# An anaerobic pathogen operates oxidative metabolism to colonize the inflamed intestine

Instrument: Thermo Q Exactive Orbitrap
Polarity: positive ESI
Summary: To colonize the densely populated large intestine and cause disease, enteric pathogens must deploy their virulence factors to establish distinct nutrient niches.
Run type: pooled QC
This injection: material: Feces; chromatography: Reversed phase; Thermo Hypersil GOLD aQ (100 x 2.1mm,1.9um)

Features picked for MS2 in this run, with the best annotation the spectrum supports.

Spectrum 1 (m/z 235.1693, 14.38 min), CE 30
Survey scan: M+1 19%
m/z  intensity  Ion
235.1693  564  C15H23O2+ precursor
217.1588  999  C15H21O+ (loss of H2O)
Call: Ion formula C15H23O2+; adduct and structure open.

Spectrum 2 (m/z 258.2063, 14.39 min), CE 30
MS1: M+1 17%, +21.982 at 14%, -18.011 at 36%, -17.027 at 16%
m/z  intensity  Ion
240.1958  999  C14H26NO2+ (loss of H2O)
222.1864  49  C14H24NO+ (loss of 2 H2O)
194.1904  119  C13H24N+ (loss of CH2O2 + H2O)
177.1636  78  C13H21+ (loss of CH7NO3)
121.1019  34
97.1006  35
95.0859  74  C7H11+
83.0857  33
81.0704  51  C6H9+
69.0700  61  C5H9+
Call: Ion C14H28NO3+, likely [M+H]+ of C14H27NO3; structure open. Class: Fatty Acyls.
Possible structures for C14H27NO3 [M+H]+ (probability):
14-amino-14-oxotetradecanoic acid, NC(=O)CCCCCCCCCCCCC(=O)O (in silico), p=12%
14-amino-7-oxotetradecanoic acid, NCCCCCCCC(=O)CCCCCC(=O)O, p=6%
other, p=82%

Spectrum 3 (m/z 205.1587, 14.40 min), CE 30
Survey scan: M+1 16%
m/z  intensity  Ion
205.1588  999  C14H21O+ precursor
187.1479  284  C14H19+ (loss of H2O)
147.1169  200  C11H15+ (loss of C3H6O)
145.1015  111  C11H13+ (loss of C3H8O)
113.0960  156  C7H13O+ (loss of C7H8)
105.0699  96  C8H9+
95.0857  103  C7H11+
87.0443  196
81.0701  54  C6H9+
71.0492  112  C4H7O+
Call: Ion formula C14H21O+; adduct and structure open.

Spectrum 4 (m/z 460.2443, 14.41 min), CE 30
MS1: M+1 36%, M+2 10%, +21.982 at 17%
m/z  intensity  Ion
396.9949  37
263.1400  52  C14H19N2O3+
170.1179  53  C9H16NO2+
120.0808  953  C8H10N+
116.0706  999  C5H10NO2+
107.9669  48
70.0651  170  C4H8N+
Call: Ion C24H34N3O6+, likely [M+H]+ of C24H33N3O6; structure open. Class: Carboxylic acids and derivatives.

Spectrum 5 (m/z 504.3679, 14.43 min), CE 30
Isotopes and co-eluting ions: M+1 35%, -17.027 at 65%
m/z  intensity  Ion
487.3418  999  C30H47O5+ (loss of NH3)
469.3309  95  C30H45O4+ (loss of H2O + NH3)
441.3361  253  C29H45O3+ (loss of CH5NO2)
433.3107  77  C30H41O2+ (loss of H9NO3)
423.3250  108  C29H43O2+ (loss of CH7NO3)
199.1482  77  C15H19+
187.1487  134  C14H19+
185.1328  77  C14H17+
149.0966  102  C10H13O+
109.1012  76  C8H13+
Call: Ion C30H50NO5+, likely [M+NH4]+ of C30H46O5; structure open.

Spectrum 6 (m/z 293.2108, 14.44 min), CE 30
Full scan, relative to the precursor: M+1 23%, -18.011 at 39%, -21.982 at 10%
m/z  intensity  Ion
293.2109  205  C18H29O3+ precursor
275.2004  999  C18H27O2+ (loss of H2O)
257.1904  94  C18H25O+ (loss of 2 H2O)
163.1114  88  C11H15O+
149.0964  99  C10H13O+
133.1012  80  C10H13+
131.0854  82  C10H11+
119.0858  85  C9H11+
91.0545  84  C7H7+
81.0705  95  C6H9+
Call: Ion formula C18H29O3+; adduct and structure open.

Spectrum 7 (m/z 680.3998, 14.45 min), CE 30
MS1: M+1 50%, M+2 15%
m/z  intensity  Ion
487.3457  208  C33H45NO2+•
469.3313  773  C30H45O4+
451.3213  999  C30H43O3+
439.3206  492  C29H43O3+
433.3109  193
411.2903  199  C27H39O3+
207.1743  604  C14H23O+
189.1640  359  C14H21+
161.1326  188  C12H17+
149.1328  189  C11H17+
Call: Ion formula C36H58NO11+; adduct and structure open.

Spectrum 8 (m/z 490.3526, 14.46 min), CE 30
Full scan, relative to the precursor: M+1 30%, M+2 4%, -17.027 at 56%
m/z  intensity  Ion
473.3265  999  C29H45O5+ (loss of NH3)
455.3161  111  C29H43O4+ (loss of H2O + NH3)
437.3072  117
427.3211  222  C28H43O3+ (loss of CH5NO2)
409.3103  210  C28H41O2+ (loss of CH7NO3)
391.2998  94  C28H39O+ (loss of CH9NO4)
217.1586  77  C15H21O+
187.1479  83  C14H19+
185.1329  107  C14H17+
149.0963  109  C10H13O+
Call: Ion C29H48NO5+, likely [M+NH4]+ of C29H44O5; structure open.

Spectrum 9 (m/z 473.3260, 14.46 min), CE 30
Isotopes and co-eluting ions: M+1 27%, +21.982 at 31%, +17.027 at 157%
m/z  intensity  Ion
473.3267  944  C29H45O5+ precursor
455.3153  623  C29H43O4+ (loss of H2O)
437.3055  436  C29H41O3+ (loss of 2 H2O)
427.3204  999  C28H43O3+ (loss of CH2O2)
409.3104  792  C28H41O2+ (loss of CH2O2 + H2O)
391.2994  430  C28H39O+ (loss of CH6O4)
217.1587  381  C15H21O+
187.1481  449  C14H19+
185.1325  458  C14H17+
149.0963  504  C10H13O+
Call: Ion formula C29H45O5+; adduct and structure open.

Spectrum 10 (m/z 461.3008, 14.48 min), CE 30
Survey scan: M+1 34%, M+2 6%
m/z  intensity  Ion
461.3013  783  C26H41N2O5+ precursor
443.2901  198  C26H39N2O4+ (loss of H2O)
405.2382  346  C22H33N2O5+ (loss of C4H8)
393.2383  999  C21H33N2O5+ (loss of C5H8)
375.2274  287  C21H31N2O4+ (loss of C5H10O)
337.1753  696  C17H25N2O5+
274.1437  759  C16H20NO3+
130.0863  281  C6H12NO2+
84.0812  636  C5H10N+
69.0700  180  C5H9+
Call: Ion C26H41N2O5+, likely [M+H]+ of C26H40N2O5; structure open.

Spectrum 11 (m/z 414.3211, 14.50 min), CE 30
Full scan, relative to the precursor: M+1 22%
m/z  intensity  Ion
414.3214  999  C23H44NO5+ precursor
391.1317  23
166.8349  22
118.0862  407  C5H12NO2+
103.8943  23
85.0288  340  C4H5O2+
83.0856  23  C6H11+
67.0544  23  C5H7+
60.0810  44  C3H10N+
55.0547  21  C4H7+
Call: Level 3: CAR 16:1;O | C23H43NO5 | [M+H]+.

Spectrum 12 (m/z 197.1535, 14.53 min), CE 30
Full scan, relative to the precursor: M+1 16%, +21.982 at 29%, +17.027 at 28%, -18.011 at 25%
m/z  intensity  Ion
197.1543  379  C12H21O2+ precursor
139.1122  716  C9H15O+ (loss of C3H6O)
121.1011  330  C9H13+ (loss of C3H8O2)
109.1011  407  C8H13+ (loss of C4H8O2)
95.0859  999  C7H11+
83.0860  334  C6H11+
81.0704  478  C6H9+
71.0494  190  C4H7O+
69.0699  388  C5H9+
55.0546  234  C4H7+
Call: Ion formula C12H21O2+; adduct and structure open.
